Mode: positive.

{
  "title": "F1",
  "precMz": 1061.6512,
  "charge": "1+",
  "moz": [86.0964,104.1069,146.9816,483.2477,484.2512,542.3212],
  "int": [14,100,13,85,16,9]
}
Fragments: 146.9816 C2H5NaO4P+, 104.1069 C5H14NO+, 86.0964 C5H12N+. The ion is C52H100N2NaO14P2+. Class: Glycerophospholipids. RT 404 s.

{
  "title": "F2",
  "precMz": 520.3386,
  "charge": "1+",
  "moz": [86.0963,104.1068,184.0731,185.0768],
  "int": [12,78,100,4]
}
Fragments: 184.0731 C5H15NO4P+, 104.1068 C5H14NO+, 86.0963 C5H12N+. LPC 18:2, C26H50NO7P, [M+H]+; lysophosphatidylcholine by its class-specific fragments. The chain is known only by its carbons and double bonds. RT 407 s.

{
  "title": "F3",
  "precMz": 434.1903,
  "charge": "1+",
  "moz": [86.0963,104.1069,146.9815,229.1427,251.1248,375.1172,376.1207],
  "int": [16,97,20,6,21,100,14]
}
Fragment formulas: 375.1172 C14H25NaO8P+, 104.1069 C5H14NO+. C17H34NNaO8P+; most likely C17H34NO8P as [M+Na]+. No structure assigned. Class: Glycerophospholipids. RT 407 s.

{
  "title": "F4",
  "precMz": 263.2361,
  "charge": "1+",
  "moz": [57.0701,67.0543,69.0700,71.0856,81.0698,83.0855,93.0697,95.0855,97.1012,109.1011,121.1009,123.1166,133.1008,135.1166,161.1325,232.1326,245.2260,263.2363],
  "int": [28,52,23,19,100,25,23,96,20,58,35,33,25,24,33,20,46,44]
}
Peaks explained: 95.0855 C7H11+, 81.0698 C6H9+. The ion is C18H31O+. Class: Fatty Acyls. RT 417 s.

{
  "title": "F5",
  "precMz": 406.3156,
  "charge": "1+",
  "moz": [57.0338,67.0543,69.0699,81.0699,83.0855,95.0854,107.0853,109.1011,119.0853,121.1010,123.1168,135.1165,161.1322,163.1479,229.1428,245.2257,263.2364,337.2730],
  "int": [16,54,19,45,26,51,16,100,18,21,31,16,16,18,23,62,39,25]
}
Assigned ions: 263.2364 C18H31O+, 245.2257 C18H29+, 109.1011 C8H13+, 95.0854 C7H11+, 81.0699 C6H9+, 67.0543 C5H7+. C21H44NO6+; most likely C21H40O6 as [M+NH4]+. No structure assigned. RT 420 s.

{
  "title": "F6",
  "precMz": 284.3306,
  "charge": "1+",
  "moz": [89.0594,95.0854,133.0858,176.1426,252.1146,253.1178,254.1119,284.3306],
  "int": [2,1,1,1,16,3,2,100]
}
Unknown. RT 428 s.

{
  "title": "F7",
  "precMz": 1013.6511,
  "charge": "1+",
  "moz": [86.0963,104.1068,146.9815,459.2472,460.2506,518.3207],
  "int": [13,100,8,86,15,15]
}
Fragments: 518.3207 C24H50NNaO7P+, 146.9815 C2H5NaO4P+, 104.1068 C5H14NO+, 86.0963 C5H12N+. The ion is C48H100N2NaO14P2+. Class: Glycerophospholipids. RT 428 s.

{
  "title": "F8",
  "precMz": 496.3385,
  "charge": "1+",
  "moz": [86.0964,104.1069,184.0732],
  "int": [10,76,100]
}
Assigned ions: 184.0732 C5H15NO4P+, 104.1069 C5H14NO+, 86.0964 C5H12N+. LPC 16:0, C24H50NO7P, [M+H]+; lysophosphatidylcholine by its class-specific fragments. Branching and the place of the chain on the backbone are not determined. RT 430 s.

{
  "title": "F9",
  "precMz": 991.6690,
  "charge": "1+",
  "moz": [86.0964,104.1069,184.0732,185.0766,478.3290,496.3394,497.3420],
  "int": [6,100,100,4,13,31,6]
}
Assigned ions: 184.0732 C5H15NO4P+, 104.1069 C5H14NO+. The ion is C48H101N2O14P2+. Class: Glycerophospholipids. RT 431 s.

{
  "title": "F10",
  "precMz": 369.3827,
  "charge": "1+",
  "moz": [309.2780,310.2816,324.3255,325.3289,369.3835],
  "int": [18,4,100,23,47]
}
C23H49N2O+; most likely C23H48N2O as [M+H]+. No structure assigned. RT 431 s.
Chance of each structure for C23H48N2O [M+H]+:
Stearamidopropyl dimethylamine, CCCCCCCCCCCCCCCCCC(=O)NCCCN(C)C: 43%
N-[3-(dimethylamino)propyl]-16-methylheptadecanamide, CC(C)CCCCCCCCCCCCCCC(=O)NCCCN(C)C: 9%
other: 48%

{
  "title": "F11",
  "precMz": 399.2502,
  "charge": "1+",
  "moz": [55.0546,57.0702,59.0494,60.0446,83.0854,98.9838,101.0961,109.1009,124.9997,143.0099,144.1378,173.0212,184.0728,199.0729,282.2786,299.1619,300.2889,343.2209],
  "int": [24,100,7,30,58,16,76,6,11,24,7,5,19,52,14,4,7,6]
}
Peaks explained: 101.0961 C6H13O+, 57.0702 C4H9+. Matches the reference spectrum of Tri(butoxyethyl)phosphate. Formula C18H39O7P, ion [M+H]+, structure CCCCOCCOP(=O)(OCCOCCCC)OCCOCCCC. Class: Organic acids and derivatives / Organic phosphoric acids and derivatives. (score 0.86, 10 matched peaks). RT 439 s.

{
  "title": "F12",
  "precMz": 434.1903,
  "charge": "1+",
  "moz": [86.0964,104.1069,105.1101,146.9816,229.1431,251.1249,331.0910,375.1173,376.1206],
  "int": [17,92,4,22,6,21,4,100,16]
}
Fragments: 375.1173 C14H25NaO8P+, 146.9816 C2H5NaO4P+, 104.1069 C5H14NO+. C17H34NNaO8P+; most likely C17H34NO8P as [M+Na]+. No structure assigned. Class: Glycerophospholipids. RT 441 s.

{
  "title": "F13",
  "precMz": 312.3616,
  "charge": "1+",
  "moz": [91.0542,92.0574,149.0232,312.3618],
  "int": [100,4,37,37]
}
No confident match or formula. RT 447 s.

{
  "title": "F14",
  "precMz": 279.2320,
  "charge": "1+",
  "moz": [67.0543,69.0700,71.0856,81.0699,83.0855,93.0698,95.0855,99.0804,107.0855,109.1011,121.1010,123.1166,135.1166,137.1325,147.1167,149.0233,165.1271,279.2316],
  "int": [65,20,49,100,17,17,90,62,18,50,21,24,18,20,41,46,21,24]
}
Assigned ions: 95.0855 C7H11+, 81.0699 C6H9+, 67.0543 C5H7+. The ion is C18H31O2+. Class: Fatty Acyls. RT 447 s.

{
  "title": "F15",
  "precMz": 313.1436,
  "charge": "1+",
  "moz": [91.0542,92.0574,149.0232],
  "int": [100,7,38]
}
[M+H]+ of C19H20O4: Benzyl butyl phthalate, CCCCOC(=O)c1ccccc1C(=O)OCc1ccccc1, or an isomer much like it. Class: Benzene and substituted derivatives. RT 449 s.
Chance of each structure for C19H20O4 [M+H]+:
Benzyl butyl phthalate, CCCCOC(=O)c1ccccc1C(=O)OCc1ccccc1: 94%
other: 6%

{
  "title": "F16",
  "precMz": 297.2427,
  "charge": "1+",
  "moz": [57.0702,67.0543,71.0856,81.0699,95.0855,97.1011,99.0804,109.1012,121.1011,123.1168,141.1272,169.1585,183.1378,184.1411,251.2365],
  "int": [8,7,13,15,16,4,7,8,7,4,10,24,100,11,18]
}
Fragments: 183.1378 C11H19O2+, 169.1585 C11H21O+. The ion is C18H33O3+. RT 449 s.

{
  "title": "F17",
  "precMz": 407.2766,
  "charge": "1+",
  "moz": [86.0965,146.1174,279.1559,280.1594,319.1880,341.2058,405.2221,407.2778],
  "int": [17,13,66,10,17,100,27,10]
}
Unknown. RT 455 s.

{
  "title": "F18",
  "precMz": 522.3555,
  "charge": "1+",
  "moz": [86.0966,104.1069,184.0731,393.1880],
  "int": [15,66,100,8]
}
Fragment formulas: 184.0731 C5H15NO4P+, 104.1069 C5H14NO+, 86.0966 C5H12N+. Lipid: LPC 18:1 (C26H52NO7P, [M+H]+). Double-bond position and branching are not determined. RT 455 s.

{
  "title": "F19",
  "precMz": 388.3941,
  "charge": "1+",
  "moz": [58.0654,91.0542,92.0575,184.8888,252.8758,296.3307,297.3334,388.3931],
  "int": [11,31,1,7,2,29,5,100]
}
Fragments: 296.3307 C20H42N+, 91.0542 C7H7+. [M]+ of C27H50N: N-Benzyldimethylstearyl ammonium, CCCCCCCCCCCCCCCCCC[N+](C)(C)Cc1ccccc1, or an isomer much like it. Class: Benzene and substituted derivatives. RT 458 s.
Chance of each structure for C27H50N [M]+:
N-Benzyldimethylstearyl ammonium, CCCCCCCCCCCCCCCCCC[N+](C)(C)Cc1ccccc1: 93%
other: 7%

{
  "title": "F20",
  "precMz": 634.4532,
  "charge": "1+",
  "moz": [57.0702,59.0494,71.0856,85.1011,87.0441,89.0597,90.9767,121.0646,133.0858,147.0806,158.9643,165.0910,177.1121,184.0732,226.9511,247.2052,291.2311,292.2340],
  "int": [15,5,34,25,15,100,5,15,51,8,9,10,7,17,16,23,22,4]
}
Assigned ions: 133.0858 C6H13O3+, 89.0597 C4H9O2+. [M+NH4]+, C33H60O10, c1cc(CCCCCCCCC)ccc1OCCOCCOCCOCCOCCOCCOCCOCCOCCO, Nonoxynol-9 [level 2]. Compound class: Benzenoids / Phenol ethers. RT 461 s.

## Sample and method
Organisms in the study include: Aspergillus, Cladosporium
Mass spectrometer: Q Exactive Plus
Preparation in this study: Fungal cultures extracted with chloroform:methanol; LC-MS/MS on a Q Exactive Plus.
Study design: Untargeted LC-MS metabolomics of chloroform:methanol extracts of fungi (Aspergillus and Cladosporium) isolated from a cenote, including co-cultures, analysed by molecular networking. Only one run is available, so no comparison is supported.
Sample metadata: extract: chloroform:methanol; method: Q Exactive Plus
Data set: Molecular Networking of coculture Aspergillus spp. NCA257, NCA276 and Cladosporium sp. NCA273
Tags: metabolomics
